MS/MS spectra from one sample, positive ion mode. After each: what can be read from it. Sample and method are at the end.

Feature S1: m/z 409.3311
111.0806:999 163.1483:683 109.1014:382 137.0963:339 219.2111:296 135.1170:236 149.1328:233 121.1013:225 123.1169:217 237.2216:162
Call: Ion formula C25H45O4+; adduct and structure open. Retention 6.9 min.
Peak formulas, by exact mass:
- m/z 109.1014 C8H13+
- m/z 111.0806 C7H11O+
- m/z 121.1013 C9H13+
- m/z 123.1169 C9H15+
- m/z 135.1170 C10H15+
- m/z 137.0963 C9H13O+
- m/z 149.1328 C11H17+
- m/z 163.1483 C12H19+
- m/z 219.2111 C16H27+ (loss of C9H18O4)
- m/z 237.2216 C16H29O+ (loss of C9H16O3)

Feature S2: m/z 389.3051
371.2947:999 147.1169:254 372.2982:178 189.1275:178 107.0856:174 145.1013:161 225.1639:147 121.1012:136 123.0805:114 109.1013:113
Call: Ion formula C25H41O3+; adduct and structure open. Retention 7.0 min.
Peak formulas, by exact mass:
- m/z 107.0856 C8H11+
- m/z 109.1013 C8H13+
- m/z 121.1012 C9H13+
- m/z 123.0805 C8H11O+
- m/z 145.1013 C11H13+
- m/z 147.1169 C11H15+
- m/z 189.1275 C13H17O+
- m/z 371.2947 C25H39O2+ (loss of H2O)

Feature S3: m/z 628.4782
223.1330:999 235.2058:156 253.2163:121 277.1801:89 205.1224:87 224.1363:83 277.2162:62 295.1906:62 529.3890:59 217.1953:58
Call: Likely formula C35H62O8 ([M+NH4]+, ion C35H66NO8+). Retention 7.2 min.
Peak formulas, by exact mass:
- m/z 205.1224 C13H17O2+
- m/z 217.1953 C16H25+
- m/z 223.1330 C13H19O3+
- m/z 235.2058 C16H27O+
- m/z 253.2163 C16H29O2+
- m/z 277.1801 C17H25O3+
- m/z 277.2162 C18H29O2+
- m/z 295.1906 C17H27O4+
- m/z 529.3890 C33H53O5+ (loss of C2H13NO3)

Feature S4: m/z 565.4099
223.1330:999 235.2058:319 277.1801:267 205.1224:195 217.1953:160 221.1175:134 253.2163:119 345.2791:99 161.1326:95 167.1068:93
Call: Ion formula C33H57O7+; adduct and structure open. Retention 7.3 min.
Peak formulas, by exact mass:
- m/z 161.1326 C12H17+
- m/z 167.1068 C10H15O2+
- m/z 205.1224 C13H17O2+
- m/z 217.1953 C16H25+
- m/z 221.1175 C13H17O3+
- m/z 223.1330 C13H19O3+
- m/z 235.2058 C16H27O+
- m/z 253.2163 C16H29O2+
- m/z 277.1801 C17H25O3+
- m/z 345.2791 C23H37O2+

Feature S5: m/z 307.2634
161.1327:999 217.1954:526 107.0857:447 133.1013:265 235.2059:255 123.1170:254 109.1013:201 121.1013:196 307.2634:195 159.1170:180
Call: Ion formula C20H35O2+; adduct and structure open. Retention 7.0 min.
Peak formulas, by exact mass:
- m/z 107.0857 C8H11+
- m/z 109.1013 C8H13+ (loss of C12H22O2)
- m/z 121.1013 C9H13+ (loss of C11H22O2)
- m/z 123.1170 C9H15+ (loss of C11H20O2)
- m/z 133.1013 C10H13+ (loss of C10H22O2)
- m/z 159.1170 C12H15+ (loss of C8H20O2)
- m/z 161.1327 C12H17+ (loss of C8H18O2)
- m/z 217.1954 C16H25+ (loss of C4H10O2)
- m/z 235.2059 C16H27O+ (loss of C4H8O)
- m/z 307.2634 precursor

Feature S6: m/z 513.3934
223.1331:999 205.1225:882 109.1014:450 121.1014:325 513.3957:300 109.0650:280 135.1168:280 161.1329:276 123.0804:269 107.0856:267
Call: Ion formula C33H53O4+; adduct and structure open. Retention 7.1 min.
Peak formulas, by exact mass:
- m/z 107.0856 C8H11+
- m/z 109.0650 C7H9O+
- m/z 109.1014 C8H13+
- m/z 121.1014 C9H13+
- m/z 123.0804 C8H11O+
- m/z 135.1168 C10H15+
- m/z 161.1329 C12H17+
- m/z 205.1225 C13H17O2+
- m/z 223.1331 C13H19O3+
- m/z 513.3957 precursor

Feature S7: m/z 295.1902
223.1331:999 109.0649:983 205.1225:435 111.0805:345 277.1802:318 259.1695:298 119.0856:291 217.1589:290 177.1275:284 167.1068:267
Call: Ion formula C17H27O4+; adduct and structure open. Retention 7.2 min.
Peak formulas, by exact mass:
- m/z 109.0649 C7H9O+ (loss of C10H18O3)
- m/z 111.0805 C7H11O+ (loss of C10H16O3)
- m/z 119.0856 C9H11+ (loss of C8H16O4)
- m/z 167.1068 C10H15O2+ (loss of C7H12O2)
- m/z 177.1275 C12H17O+ (loss of C5H10O3)
- m/z 205.1225 C13H17O2+ (loss of C4H10O2)
- m/z 217.1589 C15H21O+ (loss of C2H6O3)
- m/z 223.1331 C13H19O3+ (loss of C4H8O)
- m/z 259.1695 C17H23O2+ (loss of 2 H2O)
- m/z 277.1802 C17H25O3+ (loss of H2O)

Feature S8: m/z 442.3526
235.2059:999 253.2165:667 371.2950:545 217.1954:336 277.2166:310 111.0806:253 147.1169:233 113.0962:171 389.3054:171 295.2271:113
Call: Likely formula C25H44O5 ([M+NH4]+, ion C25H48NO5+). Retention 7.1 min.
Peak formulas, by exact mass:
- m/z 111.0806 C7H11O+
- m/z 113.0962 C7H13O+
- m/z 147.1169 C11H15+
- m/z 217.1954 C16H25+
- m/z 235.2059 C16H27O+
- m/z 253.2165 C16H29O2+ (loss of C9H19NO3)
- m/z 295.2271 C18H31O3+ (loss of C7H17NO2)
- m/z 371.2950 C25H39O2+ (loss of H9NO3)
- m/z 389.3054 C25H41O3+ (loss of 2 H2O + NH3)

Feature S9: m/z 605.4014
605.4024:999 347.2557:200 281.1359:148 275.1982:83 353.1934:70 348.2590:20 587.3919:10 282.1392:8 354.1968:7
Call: Likely formula C33H58O8 ([M+Na]+, ion C33H58NaO8+). Retention 7.2 min.
Peak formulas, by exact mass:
- m/z 275.1982 C16H28NaO2+
- m/z 281.1359 C13H22NaO5+
- m/z 347.2557 C20H36NaO3+
- m/z 353.1934 C17H30NaO6+
- m/z 587.3919 C33H56NaO7+ (loss of H2O)
- m/z 605.4024 precursor

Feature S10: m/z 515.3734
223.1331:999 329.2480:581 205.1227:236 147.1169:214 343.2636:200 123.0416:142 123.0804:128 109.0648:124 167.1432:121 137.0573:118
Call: Tentative composition C32H51O5+. Retention 7.0 min.
Peak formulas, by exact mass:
- m/z 109.0648 C7H9O+
- m/z 123.0804 C8H11O+
- m/z 147.1169 C11H15+
- m/z 167.1432 C11H19O+
- m/z 205.1227 C13H17O2+
- m/z 223.1331 C13H19O3+
- m/z 329.2480 C22H33O2+ (loss of C10H18O3)
- m/z 343.2636 C23H35O2+ (loss of C9H16O3)

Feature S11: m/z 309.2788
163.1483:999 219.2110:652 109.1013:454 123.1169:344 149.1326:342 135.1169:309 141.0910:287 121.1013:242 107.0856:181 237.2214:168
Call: Likely formula C20H36O2 ([M+H]+, ion C20H37O2+). Retention 7.4 min.
Candidates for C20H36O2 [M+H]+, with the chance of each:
- Sclareol, C=CC(C)(O)CCC1C(C)(O)CCC2C(C)(C)CCCC21C (0.16)
- 3-hydroxy-4,6,8,10,12-pentamethylpentadeca-6,8-dien-5-one, CCCC(C)CC(C)C=C(C)C=C(C)C(=O)C(C)C(O)CC (0.03)
- none of these (0.81)
Peak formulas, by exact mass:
- m/z 107.0856 C8H11+
- m/z 109.1013 C8H13+
- m/z 121.1013 C9H13+ (loss of C11H24O2)
- m/z 123.1169 C9H15+ (loss of C11H22O2)
- m/z 135.1169 C10H15+ (loss of C10H22O2)
- m/z 141.0910 C8H13O2+ (loss of C12H24)
- m/z 149.1326 C11H17+ (loss of C9H20O2)
- m/z 163.1483 C12H19+ (loss of C8H18O2)
- m/z 219.2110 C16H27+ (loss of C4H10O2)
- m/z 237.2214 C16H29O+ (loss of C4H8O)

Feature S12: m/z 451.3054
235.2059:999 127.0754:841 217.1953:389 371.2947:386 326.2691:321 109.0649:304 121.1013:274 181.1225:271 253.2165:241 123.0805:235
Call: Ion formula C26H43O6+; adduct and structure open. Retention 7.3 min.
Peak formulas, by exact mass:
- m/z 109.0649 C7H9O+
- m/z 121.1013 C9H13+
- m/z 123.0805 C8H11O+
- m/z 127.0754 C7H11O2+
- m/z 181.1225 C11H17O2+
- m/z 217.1953 C16H25+
- m/z 235.2059 C16H27O+
- m/z 253.2165 C16H29O2+ (loss of C10H14O4)
- m/z 371.2947 C25H39O2+ (loss of CH4O4)

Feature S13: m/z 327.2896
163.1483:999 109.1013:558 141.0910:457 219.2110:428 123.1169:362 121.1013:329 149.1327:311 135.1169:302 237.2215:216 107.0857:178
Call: Ion formula C20H39O3+; adduct and structure open. Another ion of the same compound would help confirm this. Retention 7.3 min.
Peak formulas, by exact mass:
- m/z 107.0857 C8H11+
- m/z 109.1013 C8H13+
- m/z 121.1013 C9H13+
- m/z 123.1169 C9H15+
- m/z 135.1169 C10H15+ (loss of C10H24O3)
- m/z 141.0910 C8H13O2+ (loss of C12H26O)
- m/z 149.1327 C11H17+ (loss of C9H22O3)
- m/z 163.1483 C12H19+ (loss of C8H20O3)
- m/z 237.2215 C16H29O+ (loss of C4H10O2)

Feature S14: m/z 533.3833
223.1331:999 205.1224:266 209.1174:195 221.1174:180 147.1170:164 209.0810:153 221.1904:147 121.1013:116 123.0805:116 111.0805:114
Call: Ion formula C32H53O6+; adduct and structure open. Retention 7.3 min.
Peak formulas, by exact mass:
- m/z 111.0805 C7H11O+
- m/z 121.1013 C9H13+
- m/z 123.0805 C8H11O+
- m/z 147.1170 C11H15+
- m/z 205.1224 C13H17O2+
- m/z 209.0810 C11H13O4+
- m/z 209.1174 C12H17O3+
- m/z 221.1174 C13H17O3+
- m/z 221.1904 C15H25O+
- m/z 223.1331 C13H19O3+

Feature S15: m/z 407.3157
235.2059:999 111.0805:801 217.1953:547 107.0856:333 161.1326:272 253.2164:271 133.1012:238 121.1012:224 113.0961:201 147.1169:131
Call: Ion formula C25H43O4+; adduct and structure open. Retention 7.1 min.
Peak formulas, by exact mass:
- m/z 107.0856 C8H11+
- m/z 111.0805 C7H11O+
- m/z 113.0961 C7H13O+
- m/z 121.1012 C9H13+
- m/z 133.1012 C10H13+
- m/z 147.1169 C11H15+
- m/z 161.1326 C12H17+
- m/z 217.1953 C16H25+ (loss of C9H18O4)
- m/z 235.2059 C16H27O+ (loss of C9H16O3)
- m/z 253.2164 C16H29O2+ (loss of C9H14O2)

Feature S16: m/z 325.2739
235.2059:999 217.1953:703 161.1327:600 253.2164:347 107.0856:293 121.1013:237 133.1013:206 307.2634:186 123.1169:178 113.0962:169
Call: Ion formula C20H37O3+; adduct and structure open. Retention 7.0 min.
Peak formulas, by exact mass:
- m/z 107.0856 C8H11+
- m/z 113.0962 C7H13O+
- m/z 121.1013 C9H13+
- m/z 123.1169 C9H15+
- m/z 133.1013 C10H13+ (loss of C10H24O3)
- m/z 161.1327 C12H17+ (loss of C8H20O3)
- m/z 235.2059 C16H27O+ (loss of C4H10O2)
- m/z 253.2164 C16H29O2+ (loss of C4H8O)
- m/z 307.2634 C20H35O2+ (loss of H2O)

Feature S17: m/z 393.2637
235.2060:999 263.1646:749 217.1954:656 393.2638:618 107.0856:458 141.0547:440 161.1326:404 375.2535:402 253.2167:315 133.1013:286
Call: Ion formula C23H37O5+; adduct and structure open. Retention 7.0 min.
Peak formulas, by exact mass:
- m/z 107.0856 C8H11+
- m/z 133.1013 C10H13+
- m/z 141.0547 C7H9O3+
- m/z 161.1326 C12H17+
- m/z 217.1954 C16H25+ (loss of C7H12O5)
- m/z 235.2060 C16H27O+ (loss of C7H10O4)
- m/z 253.2167 C16H29O2+ (loss of C7H8O3)
- m/z 263.1646 C16H23O3+ (loss of C7H14O2)
- m/z 375.2535 C23H35O4+ (loss of H2O)
- m/z 393.2638 precursor

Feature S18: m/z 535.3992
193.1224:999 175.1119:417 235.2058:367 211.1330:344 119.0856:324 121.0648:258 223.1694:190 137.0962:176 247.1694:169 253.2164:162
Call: Likely formula C32H54O6 ([M+H]+, ion C32H55O6+). Retention 7.4 min.
Peak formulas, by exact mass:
- m/z 119.0856 C9H11+
- m/z 121.0648 C8H9O+
- m/z 137.0962 C9H13O+
- m/z 175.1119 C12H15O+
- m/z 193.1224 C12H17O2+
- m/z 211.1330 C12H19O3+
- m/z 223.1694 C14H23O2+
- m/z 235.2058 C16H27O+
- m/z 247.1694 C16H23O2+
- m/z 253.2164 C16H29O2+

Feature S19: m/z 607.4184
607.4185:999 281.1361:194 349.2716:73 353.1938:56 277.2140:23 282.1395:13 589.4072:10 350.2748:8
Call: No annotation. Retention 7.1 min.

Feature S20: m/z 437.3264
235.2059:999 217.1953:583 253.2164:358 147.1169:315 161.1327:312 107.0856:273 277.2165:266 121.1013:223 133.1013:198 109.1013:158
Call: Ion formula C26H45O5+; adduct and structure open. Retention 7.1 min.
Peak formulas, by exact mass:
- m/z 107.0856 C8H11+
- m/z 109.1013 C8H13+
- m/z 121.1013 C9H13+
- m/z 133.1013 C10H13+
- m/z 147.1169 C11H15+
- m/z 161.1327 C12H17+
- m/z 217.1953 C16H25+
- m/z 235.2059 C16H27O+
- m/z 253.2164 C16H29O2+ (loss of C10H16O3)
- m/z 277.2165 C18H29O2+ (loss of C8H16O3)

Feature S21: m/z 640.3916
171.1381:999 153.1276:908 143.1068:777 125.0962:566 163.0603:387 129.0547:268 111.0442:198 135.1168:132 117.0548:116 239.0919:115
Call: Likely formula C30H54O13 ([M+NH4]+, ion C30H58NO13+). Retention 7.0 min.
Candidates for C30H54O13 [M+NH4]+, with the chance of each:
- CCCCCCCC(CC(=O)OC(CCCCC)CC(=O)O)OC1OC(C)C(O)C(O)C1OC1OC(C)C(O)C(O)C1O (0.18)
- CCCCCCCC(CC(=O)O)OC(=O)CC(CCCCC)OC1OC(C)C(O)C(O)C1OC1OC(C)C(O)C(O)C1O (0.11)
- none of these (0.71)
Peak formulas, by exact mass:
- m/z 111.0442 C6H7O2+
- m/z 117.0548 C5H9O3+
- m/z 125.0962 C8H13O+
- m/z 129.0547 C6H9O3+
- m/z 135.1168 C10H15+
- m/z 143.1068 C8H15O2+
- m/z 153.1276 C10H17O+
- m/z 163.0603 C6H11O5+
- m/z 171.1381 C10H19O2+
- m/z 239.0919 C12H15O5+

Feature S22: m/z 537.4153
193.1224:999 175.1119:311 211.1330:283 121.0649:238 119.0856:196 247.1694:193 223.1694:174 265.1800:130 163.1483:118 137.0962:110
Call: Ion formula C32H57O6+; adduct and structure open. Retention 7.2 min.
Peak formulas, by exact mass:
- m/z 119.0856 C9H11+
- m/z 121.0649 C8H9O+
- m/z 137.0962 C9H13O+
- m/z 163.1483 C12H19+
- m/z 175.1119 C12H15O+
- m/z 193.1224 C12H17O2+
- m/z 211.1330 C12H19O3+
- m/z 223.1694 C14H23O2+
- m/z 247.1694 C16H23O2+
- m/z 265.1800 C16H25O3+

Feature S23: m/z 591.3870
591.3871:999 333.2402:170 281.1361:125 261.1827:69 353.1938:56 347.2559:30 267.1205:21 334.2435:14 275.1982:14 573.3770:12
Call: Likely formula C32H56O8 ([M+Na]+, ion C32H56NaO8+). Retention 7.0 min.
Peak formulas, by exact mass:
- m/z 261.1827 C15H26NaO2+
- m/z 267.1205 C12H20NaO5+
- m/z 275.1982 C16H28NaO2+
- m/z 281.1361 C13H22NaO5+
- m/z 333.2402 C19H34NaO3+
- m/z 347.2559 C20H36NaO3+
- m/z 353.1938 C17H30NaO6+
- m/z 573.3770 C32H54NaO7+ (loss of H2O)
- m/z 591.3871 precursor

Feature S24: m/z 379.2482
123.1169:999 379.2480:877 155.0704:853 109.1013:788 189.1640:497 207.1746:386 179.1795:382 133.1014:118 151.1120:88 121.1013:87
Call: Ion formula C22H35O5+; adduct and structure open. Retention 7.0 min.
Peak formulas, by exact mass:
- m/z 109.1013 C8H13+
- m/z 121.1013 C9H13+
- m/z 123.1169 C9H15+
- m/z 133.1014 C10H13+
- m/z 151.1120 C10H15O+
- m/z 155.0704 C8H11O3+
- m/z 179.1795 C13H23+
- m/z 189.1640 C14H21+ (loss of C8H14O5)
- m/z 207.1746 C14H23O+ (loss of C8H12O4)
- m/z 379.2480 precursor

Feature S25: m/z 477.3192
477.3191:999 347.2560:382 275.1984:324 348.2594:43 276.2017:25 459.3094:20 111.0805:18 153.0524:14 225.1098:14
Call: Likely formula C26H46O6 ([M+Na]+, ion C26H46NaO6+). Retention 7.1 min.
Peak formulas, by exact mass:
- m/z 111.0805 C7H11O+
- m/z 275.1984 C16H28NaO2+
- m/z 347.2560 C20H36NaO3+ (loss of C6H10O3)
- m/z 459.3094 C26H44NaO5+ (loss of H2O)
- m/z 477.3191 precursor

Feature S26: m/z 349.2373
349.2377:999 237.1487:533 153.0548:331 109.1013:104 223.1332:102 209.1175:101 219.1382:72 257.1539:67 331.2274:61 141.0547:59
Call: Ion formula C21H33O4+; adduct and structure open. Retention 7.2 min.
Peak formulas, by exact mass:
- m/z 109.1013 C8H13+
- m/z 141.0547 C7H9O3+
- m/z 153.0548 C8H9O3+ (loss of C13H24O)
- m/z 209.1175 C12H17O3+ (loss of C9H16O)
- m/z 219.1382 C14H19O2+ (loss of C7H14O2)
- m/z 223.1332 C13H19O3+ (loss of C8H14O)
- m/z 237.1487 C14H21O3+ (loss of C7H12O)
- m/z 331.2274 C21H31O3+ (loss of H2O)
- m/z 349.2377 precursor

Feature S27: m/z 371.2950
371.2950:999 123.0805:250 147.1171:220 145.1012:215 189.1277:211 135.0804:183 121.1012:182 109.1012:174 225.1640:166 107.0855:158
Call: Ion formula C25H39O2+; adduct and structure open. Retention 7.3 min.
Peak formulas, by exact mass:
- m/z 107.0855 C8H11+
- m/z 109.1012 C8H13+
- m/z 121.1012 C9H13+
- m/z 123.0805 C8H11O+
- m/z 135.0804 C9H11O+
- m/z 145.1012 C11H13+
- m/z 147.1171 C11H15+
- m/z 189.1277 C13H17O+ (loss of C12H22O)
- m/z 225.1640 C17H21+ (loss of C8H18O2)
- m/z 371.2950 precursor

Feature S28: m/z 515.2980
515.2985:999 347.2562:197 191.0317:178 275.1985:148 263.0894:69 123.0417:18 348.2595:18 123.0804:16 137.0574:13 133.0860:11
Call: Ion formula C28H44NaO7+; adduct and structure open. Another ion of the same compound would help confirm this. Retention 7.0 min.
Peak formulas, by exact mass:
- m/z 123.0417 C5H8NaO2+
- m/z 123.0804 C8H11O+
- m/z 137.0574 C6H10NaO2+
- m/z 191.0317 C8H8NaO4+
- m/z 263.0894 C12H16NaO5+
- m/z 275.1985 C16H28NaO2+
- m/z 347.2562 C20H36NaO3+ (loss of C8H8O4)
- m/z 515.2985 precursor

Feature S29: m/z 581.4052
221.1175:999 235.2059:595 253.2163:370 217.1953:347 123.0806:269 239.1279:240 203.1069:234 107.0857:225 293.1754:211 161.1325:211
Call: Ion formula C33H57O8+; adduct and structure open. Retention 7.2 min.
Peak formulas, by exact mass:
- m/z 107.0857 C8H11+
- m/z 123.0806 C8H11O+
- m/z 161.1325 C12H17+
- m/z 203.1069 C13H15O2+
- m/z 217.1953 C16H25+
- m/z 221.1175 C13H17O3+
- m/z 235.2059 C16H27O+
- m/z 239.1279 C13H19O4+
- m/z 253.2163 C16H29O2+
- m/z 293.1754 C17H25O4+

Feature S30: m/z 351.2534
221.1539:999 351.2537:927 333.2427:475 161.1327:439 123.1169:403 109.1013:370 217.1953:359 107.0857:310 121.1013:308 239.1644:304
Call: Ion formula C21H35O4+; adduct and structure open. Retention 7.3 min.
Peak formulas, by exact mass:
- m/z 107.0857 C8H11+
- m/z 109.1013 C8H13+
- m/z 121.1013 C9H13+
- m/z 123.1169 C9H15+
- m/z 161.1327 C12H17+ (loss of C9H18O4)
- m/z 217.1953 C16H25+ (loss of C5H10O4)
- m/z 221.1539 C14H21O2+ (loss of C7H14O2)
- m/z 239.1644 C14H23O3+ (loss of C7H12O)
- m/z 333.2427 C21H33O3+ (loss of H2O)
- m/z 351.2537 precursor

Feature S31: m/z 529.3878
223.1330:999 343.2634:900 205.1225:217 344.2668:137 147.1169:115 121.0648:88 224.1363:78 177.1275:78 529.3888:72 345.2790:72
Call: Ion formula C33H53O5+; adduct and structure open. Retention 7.2 min.
Peak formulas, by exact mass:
- m/z 121.0648 C8H9O+
- m/z 147.1169 C11H15+
- m/z 177.1275 C12H17O+
- m/z 205.1225 C13H17O2+
- m/z 223.1330 C13H19O3+
- m/z 343.2634 C23H35O2+ (loss of C10H18O3)
- m/z 345.2790 C23H37O2+ (loss of C10H16O3)
- m/z 529.3888 precursor

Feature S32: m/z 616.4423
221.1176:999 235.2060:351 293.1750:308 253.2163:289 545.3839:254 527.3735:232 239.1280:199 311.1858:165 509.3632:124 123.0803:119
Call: Likely formula C33H58O9 ([M+NH4]+, ion C33H62NO9+). Retention 7.3 min.
Peak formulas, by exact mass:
- m/z 123.0803 C8H11O+
- m/z 221.1176 C13H17O3+
- m/z 235.2060 C16H27O+
- m/z 239.1280 C13H19O4+
- m/z 253.2163 C16H29O2+
- m/z 293.1750 C17H25O4+
- m/z 311.1858 C17H27O5+
- m/z 527.3735 C33H51O5+ (loss of H11NO4)
- m/z 545.3839 C33H53O6+ (loss of H9NO3)

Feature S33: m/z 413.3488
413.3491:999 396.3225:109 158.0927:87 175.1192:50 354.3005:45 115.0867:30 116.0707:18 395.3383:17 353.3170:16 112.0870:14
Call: Likely formula C22H44N4O3 ([M+H]+, ion C22H45N4O3+). Likely class: Carboxylic acids and derivatives. Retention 7.0 min.
Candidates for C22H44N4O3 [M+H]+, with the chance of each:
- C16:0 N-Acyl Arginine, CCCCCCCCCCCCCCCC(=O)NC(CCCN=C(N)N)C(=O)O (0.16)
- none of these (0.84)
Peak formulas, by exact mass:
- m/z 112.0870 C5H10N3+
- m/z 115.0867 C5H11N2O+
- m/z 116.0707 C5H10NO2+
- m/z 158.0927 C6H12N3O2+
- m/z 175.1192 C6H15N4O2+
- m/z 353.3170 C21H41N2O2+ (loss of CH4N2O)
- m/z 354.3005 C21H40NO3+ (loss of CH5N3)
- m/z 395.3383 C22H43N4O2+ (loss of H2O)
- m/z 396.3225 C22H42N3O3+ (loss of NH3)
- m/z 413.3491 precursor

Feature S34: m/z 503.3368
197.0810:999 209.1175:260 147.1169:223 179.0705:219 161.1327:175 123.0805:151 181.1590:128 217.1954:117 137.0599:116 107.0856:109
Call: Ion formula C30H47O6+; adduct and structure open. Retention 7.1 min.
Peak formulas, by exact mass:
- m/z 107.0856 C8H11+
- m/z 123.0805 C8H11O+
- m/z 137.0599 C8H9O2+
- m/z 147.1169 C11H15+
- m/z 161.1327 C12H17+
- m/z 179.0705 C10H11O3+
- m/z 181.1590 C12H21O+
- m/z 197.0810 C10H13O4+
- m/z 209.1175 C12H17O3+
- m/z 217.1954 C16H25+

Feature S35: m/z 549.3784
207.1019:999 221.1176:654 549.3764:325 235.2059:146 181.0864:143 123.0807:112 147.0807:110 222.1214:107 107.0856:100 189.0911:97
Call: Tentative composition C32H53O7+. Retention 7.0 min.
Peak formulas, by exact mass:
- m/z 107.0856 C8H11+
- m/z 123.0807 C8H11O+
- m/z 147.0807 C10H11O+
- m/z 181.0864 C10H13O3+
- m/z 189.0911 C12H13O2+
- m/z 207.1019 C12H15O3+
- m/z 221.1176 C13H17O3+
- m/z 235.2059 C16H27O+
- m/z 549.3764 precursor

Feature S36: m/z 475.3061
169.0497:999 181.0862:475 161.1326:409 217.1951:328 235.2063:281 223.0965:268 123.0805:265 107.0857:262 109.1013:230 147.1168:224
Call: Ion formula C28H43O6+; adduct and structure open. Retention 7.0 min.
Peak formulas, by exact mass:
- m/z 107.0857 C8H11+
- m/z 109.1013 C8H13+
- m/z 123.0805 C8H11O+
- m/z 147.1168 C11H15+
- m/z 161.1326 C12H17+
- m/z 169.0497 C8H9O4+
- m/z 181.0862 C10H13O3+
- m/z 217.1951 C16H25+
- m/z 223.0965 C12H15O4+
- m/z 235.2063 C16H27O+

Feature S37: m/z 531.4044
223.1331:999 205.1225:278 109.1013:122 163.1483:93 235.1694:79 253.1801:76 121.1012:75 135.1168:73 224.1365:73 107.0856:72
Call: Ion formula C33H55O5+; adduct and structure open. Retention 7.1 min.
Peak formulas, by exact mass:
- m/z 107.0856 C8H11+
- m/z 109.1013 C8H13+
- m/z 121.1012 C9H13+
- m/z 135.1168 C10H15+
- m/z 163.1483 C12H19+
- m/z 205.1225 C13H17O2+
- m/z 223.1331 C13H19O3+
- m/z 235.1694 C15H23O2+
- m/z 253.1801 C15H25O3+

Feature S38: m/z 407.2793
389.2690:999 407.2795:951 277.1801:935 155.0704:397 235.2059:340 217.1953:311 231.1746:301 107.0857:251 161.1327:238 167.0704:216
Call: Ion formula C24H39O5+; adduct and structure open. Retention 7.1 min.
Peak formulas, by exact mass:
- m/z 107.0857 C8H11+
- m/z 155.0704 C8H11O3+
- m/z 161.1327 C12H17+
- m/z 167.0704 C9H11O3+
- m/z 217.1953 C16H25+ (loss of C8H14O5)
- m/z 231.1746 C16H23O+ (loss of C8H16O4)
- m/z 235.2059 C16H27O+ (loss of C8H12O4)
- m/z 277.1801 C17H25O3+ (loss of C7H14O2)
- m/z 389.2690 C24H37O4+ (loss of H2O)
- m/z 407.2795 precursor

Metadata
Sample origin: Variovorax sp. YR750
Acquired on: Q Exactive
Study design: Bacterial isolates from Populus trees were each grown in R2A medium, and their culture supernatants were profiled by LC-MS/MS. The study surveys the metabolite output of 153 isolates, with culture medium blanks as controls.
Extract: methanol-water (1:1)
Strain: Variovorax sp. YR750
Material: culture supernatant
Method: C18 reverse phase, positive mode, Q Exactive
Medium: R2A
Data set: Populus trees 153 microbial isolates
